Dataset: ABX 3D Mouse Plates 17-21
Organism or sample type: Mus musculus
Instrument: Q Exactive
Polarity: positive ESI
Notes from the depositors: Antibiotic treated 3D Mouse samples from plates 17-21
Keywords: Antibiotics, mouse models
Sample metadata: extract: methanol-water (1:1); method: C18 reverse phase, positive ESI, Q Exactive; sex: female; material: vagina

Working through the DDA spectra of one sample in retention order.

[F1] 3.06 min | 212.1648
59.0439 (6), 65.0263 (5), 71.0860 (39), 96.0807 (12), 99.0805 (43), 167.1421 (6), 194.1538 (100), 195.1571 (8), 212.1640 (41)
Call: C12H22NO2+; most likely C12H21NO2 as [M+H]+. No structure assigned. Estimated probability 0.93.
Assigned peaks: 71.0860 = C5H11+; 96.0807 = C6H10N+; 99.0805 = C6H11O+; 194.1538 = C12H20NO+; 212.1640 = C12H22NO2+ precursor

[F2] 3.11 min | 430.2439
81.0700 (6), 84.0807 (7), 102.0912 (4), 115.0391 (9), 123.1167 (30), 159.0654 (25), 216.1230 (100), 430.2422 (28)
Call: Ion formula C21H36NO8+; adduct and structure open. Class: Carboxylic acids and derivatives. Estimated probability 0.99.
Assigned peaks: 81.0700 = C6H9+; 84.0807 = C5H10N+; 102.0912 = C5H12NO+; 115.0391 = C5H7O3+; 123.1167 = C9H15+; 159.0654 = C7H11O4+; 216.1230 = C10H18NO4+; 430.2422 = C21H36NO8+ precursor

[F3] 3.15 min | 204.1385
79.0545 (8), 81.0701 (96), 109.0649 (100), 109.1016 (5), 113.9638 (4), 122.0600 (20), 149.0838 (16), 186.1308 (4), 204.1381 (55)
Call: Ion formula C13H18NO+; adduct and structure open. Estimated probability 0.99.
Assigned peaks: 79.0545 = C6H7+; 81.0701 = C6H9+; 109.0649 = C7H9O+; 109.1016 = C8H13+; 122.0600 = C7H8NO+; 149.0838 = C9H11NO+•; 204.1381 = C13H18NO+ precursor

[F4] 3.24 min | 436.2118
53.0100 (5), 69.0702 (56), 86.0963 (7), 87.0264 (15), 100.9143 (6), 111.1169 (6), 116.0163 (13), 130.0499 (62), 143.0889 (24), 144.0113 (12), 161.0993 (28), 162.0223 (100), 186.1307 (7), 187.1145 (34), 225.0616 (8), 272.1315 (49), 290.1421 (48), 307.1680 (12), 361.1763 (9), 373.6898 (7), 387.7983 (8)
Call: C18H34N3O7S+; most likely C18H33N3O7S as [M+H]+. No structure assigned. Class: Carboxylic acids and derivatives. Estimated probability 0.97.
Assigned peaks: 69.0702 = C5H9+; 86.0963 = C5H12N+; 87.0264 = C4H7S+; 111.1169 = C8H15+; 116.0163 = C4H6NOS+; 130.0499 = C5H8NO3+; 143.0889 = C8H15S+; 144.0113 = C5H6NO2S+; 161.0993 = C8H17OS+; 162.0223 = C5H8NO3S+; 186.1307 = C10H20NS+; 187.1145 = C10H19OS+; 272.1315 = C13H22NO3S+; 290.1421 = C13H24NO4S+; 307.1680 = C13H27N2O4S+

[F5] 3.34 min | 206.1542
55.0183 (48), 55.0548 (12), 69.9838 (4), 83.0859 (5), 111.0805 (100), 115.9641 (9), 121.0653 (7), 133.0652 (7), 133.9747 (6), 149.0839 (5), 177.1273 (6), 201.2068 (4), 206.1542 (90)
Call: Ion formula probably C13H20NO+. Estimated probability 0.77.
Assigned peaks: 55.0183 = C3H3O+; 55.0548 = C4H7+; 83.0859 = C6H11+; 111.0805 = C7H11O+; 121.0653 = C8H9O+; 133.0652 = C9H9O+; 177.1273 = C12H17O+; 206.1542 = C13H20NO+ precursor

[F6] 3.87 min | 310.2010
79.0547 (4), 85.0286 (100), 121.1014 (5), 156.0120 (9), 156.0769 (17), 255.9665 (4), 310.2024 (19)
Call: Ion formula C17H28NO4+; adduct and structure open. Estimated probability 0.94.
Assigned peaks: 79.0547 = C6H7+; 85.0286 = C4H5O2+; 121.1014 = C9H13+; 310.2024 = C17H28NO4+ precursor

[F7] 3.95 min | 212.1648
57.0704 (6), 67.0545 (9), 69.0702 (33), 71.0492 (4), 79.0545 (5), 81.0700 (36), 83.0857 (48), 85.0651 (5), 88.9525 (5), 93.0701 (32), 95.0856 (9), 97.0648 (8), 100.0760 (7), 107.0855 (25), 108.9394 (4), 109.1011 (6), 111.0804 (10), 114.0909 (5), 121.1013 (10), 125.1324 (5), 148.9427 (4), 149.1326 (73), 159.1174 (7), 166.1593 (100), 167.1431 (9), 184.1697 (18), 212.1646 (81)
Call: Ion formula C12H22NO2+; adduct and structure open. Estimated probability 1.00.
Structure candidates, most likely first: azacyclotridecane-2,13-dione, O=C1CCCCCCCCCCC(=O)N1 as [M+H]+ (16%); 12-amino-12-oxododecanoic acid, NC(=O)CCCCCCCCCCC(=O)O as [M+H-H2O]+ (in silico) (9%); not listed (75%)
Assigned peaks: 57.0704 = C4H9+; 67.0545 = C5H7+; 69.0702 = C5H9+; 71.0492 = C4H7O+; 79.0545 = C6H7+; 81.0700 = C6H9+; 83.0857 = C6H11+; 85.0651 = C5H9O+; 93.0701 = C7H9+; 95.0856 = C7H11+; 97.0648 = C6H9O+; 100.0760 = C5H10NO+; 107.0855 = C8H11+; 109.1011 = C8H13+; 111.0804 = C7H11O+; 114.0909 = C6H12NO+; 121.1013 = C9H13+; 125.1324 = C9H17+; 149.1326 = C11H17+; 159.1174 = C12H15+; 166.1593 = C11H20N+; 167.1431 = C11H19O+; 184.1697 = C11H22NO+; 212.1646 = C12H22NO2+ precursor

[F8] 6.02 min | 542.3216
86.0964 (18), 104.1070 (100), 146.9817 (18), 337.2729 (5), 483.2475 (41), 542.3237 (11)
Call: C26H50NNaO7P+; most likely C26H50NO7P as [M+Na]+. No structure assigned. Estimated probability 0.98.
Assigned peaks: 86.0964 = C5H12N+; 104.1070 = C5H14NO+; 146.9817 = C2H5NaO4P+; 337.2729 = C21H37O3+; 483.2475 = C23H41NaO7P+; 542.3237 = C26H50NNaO7P+ precursor
